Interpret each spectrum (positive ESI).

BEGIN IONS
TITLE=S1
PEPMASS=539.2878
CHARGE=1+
57.070 96 C4H9+
71.086 95 C5H11+
73.029 72 C3H5O2+
81.070 67 C6H9+
95.086 91 C7H11+
109.028 100 C6H5O2+
111.044 87 C6H7O2+
127.039 64 C6H7O3+
191.001 60 C6H7O5S+
239.237 97 C16H31O+
END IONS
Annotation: The ion is C25H47O10S+. Another ion of the same compound would help confirm this. RT 256 s.

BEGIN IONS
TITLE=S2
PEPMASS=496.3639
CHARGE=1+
58.066 8 C3H8N+
60.081 8
86.096 16
100.112 7 C6H14N+
104.107 76
125.000 6
144.102 8 C7H14NO2+
184.073 84
236.149 11 C10H22NO5+
496.363 100 C28H50NO6+ (precursor)
END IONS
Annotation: lyso-DGTS or lyso-DGTA betaine lipid; LDGTS 18:3; C28H49NO6; [M+H]+. RT 258 s.

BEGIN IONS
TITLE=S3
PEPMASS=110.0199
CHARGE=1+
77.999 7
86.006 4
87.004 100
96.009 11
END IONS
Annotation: No annotation. RT 258 s.

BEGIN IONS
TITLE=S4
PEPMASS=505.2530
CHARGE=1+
69.070 8 C5H9+
83.086 11 C6H11+
97.101 8 C7H13+
176.992 53 C3H7NaO5P+
195.003 100 C3H9NaO6P+
269.040 5
311.257 38
413.207 17
487.243 8 C22H41NaO8P+
505.254 71 C22H43NaO9P+ (precursor)
END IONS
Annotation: Lipid LPG 16:1 (C22H43O9P, [M+Na]+); chains and positions are not fixed. RT 259 s.

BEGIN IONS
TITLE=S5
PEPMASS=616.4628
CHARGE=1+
57.070 19 C4H9+
71.086 22 C5H11+
73.065 8 C4H9O+
85.101 24 C6H13+
87.044 7 C4H7O2+
89.060 100 C4H9O2+
117.091 8 C6H13O2+
133.086 46 C6H13O3+
177.112 14 C8H17O4+
229.216 6 C14H29O2+
END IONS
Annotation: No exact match. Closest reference: Polidocanol, CCCCCCCCCCCCOCCOCCOCCOCCOCCOCCOCCOCCOCCO ([M+NH4]+ 600.4681), shifted by +15.9949 (+O). That gives C30H62O11 ([M+NH4]+). Most simply an extra oxygen (hydroxylated or oxidized form), position undetermined. RT 261 s.

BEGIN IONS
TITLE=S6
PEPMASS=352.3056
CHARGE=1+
57.070 18 C4H9+
71.086 22 C5H11+
85.101 24 C6H13+
89.060 100
107.070 8 C4H11O3+
133.086 40
177.112 10
195.123 46 C8H19O5+
303.231 22
335.282 21
END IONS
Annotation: Likely formula C18H38O5 ([M+NH4]+, ion C18H42NO5+). RT 263 s.
Candidates for C18H38O5 [M+NH4]+, with the chance of each: 2-[2-[2-(2-decoxyethoxy)ethoxy]ethoxy]ethanol, CCCCCCCCCCOCCOCCOCCOCCO: 37%; 2-[2-[2-[2-(8-methylnonoxy)ethoxy]ethoxy]ethoxy]ethanol, CC(C)CCCCCCCOCCOCCOCCOCCO: 5%; not listed: 58%

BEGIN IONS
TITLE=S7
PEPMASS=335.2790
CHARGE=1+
57.070 23 C4H9+
71.086 24 C5H11+
85.101 24 C6H13+
89.060 100
109.101 11 C8H13+
133.086 31
195.123 18 C8H19O5+
275.237 32
303.231 99
304.235 10
END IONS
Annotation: Likely formula C18H38O5 ([M+H]+, ion C18H39O5+). RT 264 s.
Candidates for C18H38O5 [M+H]+, with the chance of each: 2-[2-[2-(2-decoxyethoxy)ethoxy]ethoxy]ethanol, CCCCCCCCCCOCCOCCOCCOCCO: 18%; not listed: 82%

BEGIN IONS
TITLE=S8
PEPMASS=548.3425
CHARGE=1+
67.055 22 C5H7+
81.070 52 C6H9+
95.086 52 C7H11+
109.101 36 C8H13+
121.101 21 C9H13+
123.117 30 C9H15+
161.132 22 C12H17+
245.226 91 C18H29+
263.237 100 C18H31O+
337.274 45 C21H37O3+
END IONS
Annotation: Likely formula C27H46O10 ([M+NH4]+, ion C27H50NO10+). RT 268 s.

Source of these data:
Source given for the study: environmental samples
MS platform: Q Exactive
Preparation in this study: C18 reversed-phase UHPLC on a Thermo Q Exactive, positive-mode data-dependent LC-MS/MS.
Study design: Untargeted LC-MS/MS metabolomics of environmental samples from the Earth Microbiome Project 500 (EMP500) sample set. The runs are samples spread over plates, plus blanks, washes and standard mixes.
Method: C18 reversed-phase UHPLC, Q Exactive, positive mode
Project: EMP 500 Metabolomics
Tags: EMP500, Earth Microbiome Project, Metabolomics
